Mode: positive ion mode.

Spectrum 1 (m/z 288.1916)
strong (>30%): 171.1482 [C9H19N2O+ loss of C4H7NO3] 189.1223 [C8H17N2O3+ loss of C5H9NO] 199.1440 [C10H19N2O2+ loss of C3H7NO2]
medium (5-30%): 172.1512 200.1446 288.1933 [C13H26N3O4+ precursor]
weak (<5%): 130.0435 193.0616 199.0277 223.0868 253.1684 269.0983 271.1636 272.1597 [C12H22N3O4+ loss of CH4]
Annotation: Ion C13H26N3O4+, likely [M+H]+ of C13H25N3O4; structure open. It comes off at 44 s.
Structure candidates for C13H25N3O4 [M+H]+, most likely first: Val-Val-Ala, CC(NC(=O)C(NC(=O)C(N)C(C)C)C(C)C)C(=O)O 0.24; not listed 0.76

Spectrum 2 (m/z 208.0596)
strong (>30%): 162.0541 [C9H8NO2+ loss of CH2O2]
medium (5-30%): 190.0493 [C10H8NO3+ loss of H2O] 208.0585 [C10H10NO4+ precursor]
weak (<5%): 116.0477 134.0601 144.0427 148.0371 163.0581
Annotation: Ion C10H10NO4+, likely [M+H]+ of C10H9NO4; structure open. It comes off at 123 s.
Structure candidates for C10H9NO4 [M+H]+, most likely first: 2-(6-hydroxy-2-oxo-1,3-dihydroindol-3-yl)acetic acid, O=C(O)CC1C(=O)Nc2cc(O)ccc21 0.08; 2-(7-hydroxy-2-oxo-1,3-dihydroindol-3-yl)acetic acid, O=C(O)CC1C(=O)Nc2c(O)cccc21 0.07; 2-(5-hydroxy-2-oxo-1,3-dihydroindol-3-yl)acetic acid, O=C(O)CC1C(=O)Nc2ccc(O)cc21 (in silico) 0.05; not listed 0.80

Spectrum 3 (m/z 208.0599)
strong (>30%): 162.0538 [C9H8NO2+ loss of CH2O2] 190.0484 [C10H8NO3+ loss of H2O]
medium (5-30%): 163.0573 208.0589 [C10H10NO4+ precursor]
weak (<5%): 134.0585 144.0435 191.0544
Annotation: Ion C10H10NO4+, likely [M+H]+ of C10H9NO4; structure open. It comes off at 122 s.
Structure candidates for C10H9NO4 [M+H]+, most likely first: 2-(6-hydroxy-2-oxo-1,3-dihydroindol-3-yl)acetic acid, O=C(O)CC1C(=O)Nc2cc(O)ccc21 0.08; 2-(7-hydroxy-2-oxo-1,3-dihydroindol-3-yl)acetic acid, O=C(O)CC1C(=O)Nc2c(O)cccc21 0.07; 2-(5-hydroxy-2-oxo-1,3-dihydroindol-3-yl)acetic acid, O=C(O)CC1C(=O)Nc2ccc(O)cc21 (in silico) 0.05; not listed 0.80

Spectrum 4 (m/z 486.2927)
strong (>30%): 187.1078 [C8H15N2O3+] 274.1383 [C11H20N3O5+] 486.2912 [C22H40N5O7+ precursor]
medium (5-30%): 185.0922 [C8H13N2O3+] 185.1661 188.1075 [C12H14NO+] 213.1628 [C16H21+] 300.1916 [C14H26N3O4+ loss of C8H14N2O3] 468.2790 [C22H38N5O6+ loss of H2O]
weak (<5%): 157.1008 [C12H13+] 167.0822 [C8H11N2O2+] 256.1268 275.1427 397.2403
Annotation: Ion C22H40N5O7+, likely [M+H]+ of C22H39N5O7; structure open. It comes off at 134 s.
Structure candidates for C22H39N5O7 [M+H]+, most likely first: CC(C)CC(NC(=O)C(N)C(C)C)C(=O)NC(CO)C(=O)N1CCCC1C(=O)NC(C)C(=O)O 0.30; CCC(C)C(NC(=O)C(N)C(C)C)C(=O)NC(CO)C(=O)N1CCCC1C(=O)NC(C)C(=O)O (in silico) 0.05; not listed 0.65

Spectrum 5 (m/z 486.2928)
strong (>30%): 187.1071 [C8H15N2O3+] 274.1396 [C11H20N3O5+] 486.2920 [C22H40N5O7+ precursor]
medium (5-30%): 157.0961 [C7H13N2O2+] 185.0931 [C11H11N3+•] 185.1646 [C10H21N2O+] 188.1115 213.1602 [C11H21N2O2+] 275.1432 300.1896 [C14H26N3O4+ loss of C8H14N2O3] 468.2826 [C22H38N5O6+ loss of H2O]
weak (<5%): 201.1258 256.1272 [C11H18N3O4+] 469.2852
Annotation: Ion C22H40N5O7+, likely [M+H]+ of C22H39N5O7; structure open. It comes off at 134 s.
Structure candidates for C22H39N5O7 [M+H]+, most likely first: CC(C)CC(NC(=O)C(N)C(C)C)C(=O)NC(CO)C(=O)N1CCCC1C(=O)NC(C)C(=O)O 0.30; CCC(C)C(NC(=O)C(N)C(C)C)C(=O)NC(CO)C(=O)N1CCCC1C(=O)NC(C)C(=O)O (in silico) 0.05; not listed 0.65

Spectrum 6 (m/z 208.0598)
strong (>30%): 162.0537 [C9H8NO2+ loss of CH2O2]
medium (5-30%): 163.0586 190.0504 [C10H8NO3+ loss of H2O] 208.0597 [C10H10NO4+ precursor]
weak (<5%): 84.0780 116.0486 125.9850 143.9975 144.0423 148.0357 162.0155 169.0591 190.0151 199.9120
Annotation: Ion C10H10NO4+, likely [M+H]+ of C10H9NO4; structure open. It comes off at 121 s.
Structure candidates for C10H9NO4 [M+H]+, most likely first: 2-(6-hydroxy-2-oxo-1,3-dihydroindol-3-yl)acetic acid, O=C(O)CC1C(=O)Nc2cc(O)ccc21 0.08; 2-(7-hydroxy-2-oxo-1,3-dihydroindol-3-yl)acetic acid, O=C(O)CC1C(=O)Nc2c(O)cccc21 0.07; 2-(5-hydroxy-2-oxo-1,3-dihydroindol-3-yl)acetic acid, O=C(O)CC1C(=O)Nc2ccc(O)cc21 (in silico) 0.05; not listed 0.80

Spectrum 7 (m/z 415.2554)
strong (>30%): 116.0704 [C5H10NO2+] 185.1635 [C10H21N2O+] 203.1025 [C8H15N2O4+]
medium (5-30%): 86.0944 129.1006 157.1007 [C12H13+] 185.0919 [C8H13N2O3+] 186.1666 213.1545 300.1869 397.2430 [C19H33N4O5+ loss of H2O] 406.7327 407.2303 415.2543 [C19H35N4O6+ precursor]
Annotation: The ion is C19H35N4O6+. It comes off at 138 s.
Structure candidates for C19H34N4O6 [M+H]+, most likely first: CCC(C)C(NC(=O)C(N)C(C)C)C(=O)NC(CO)C(=O)N1CCCC1C(=O)O (in silico) 0.04; CCC(C)C(N)C(=O)NC(C(=O)NC(CO)C(=O)N1CCCC1C(=O)O)C(C)C (in silico) 0.03; CC(C)CC(NC(=O)C(N)C(C)C)C(=O)NC(CO)C(=O)N1CCCC1C(=O)O (in silico) 0.03; not listed 0.90

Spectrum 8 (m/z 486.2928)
strong (>30%): 187.1072 [C8H15N2O3+] 274.1393 [C11H20N3O5+] 486.2917 [C22H40N5O7+ precursor]
medium (5-30%): 185.0919 [C8H13N2O3+] 185.1650 [C10H21N2O+] 188.1121 275.1420 300.1891 [C9H26N5O6+ loss of C13H14O] 468.2831 [C22H38N5O6+ loss of H2O]
weak (<5%): 86.0955 157.0972 213.1577 256.1304 469.2861
Annotation: Ion C22H40N5O7+, likely [M+H]+ of C22H39N5O7; structure open. Likely class: Polypeptides. It comes off at 135 s.
Structure candidates for C22H39N5O7 [M+H]+, most likely first: CC(C)CC(NC(=O)C(N)C(C)C)C(=O)NC(CO)C(=O)N1CCCC1C(=O)NC(C)C(=O)O 0.30; CCC(C)C(NC(=O)C(N)C(C)C)C(=O)NC(CO)C(=O)N1CCCC1C(=O)NC(C)C(=O)O (in silico) 0.05; not listed 0.65

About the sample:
Species: Homo sapiens
Acquired on: maXis
Study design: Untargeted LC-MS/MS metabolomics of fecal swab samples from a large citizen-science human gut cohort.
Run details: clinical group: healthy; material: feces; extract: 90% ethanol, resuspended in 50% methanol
Study: AmericanGut3K dataset
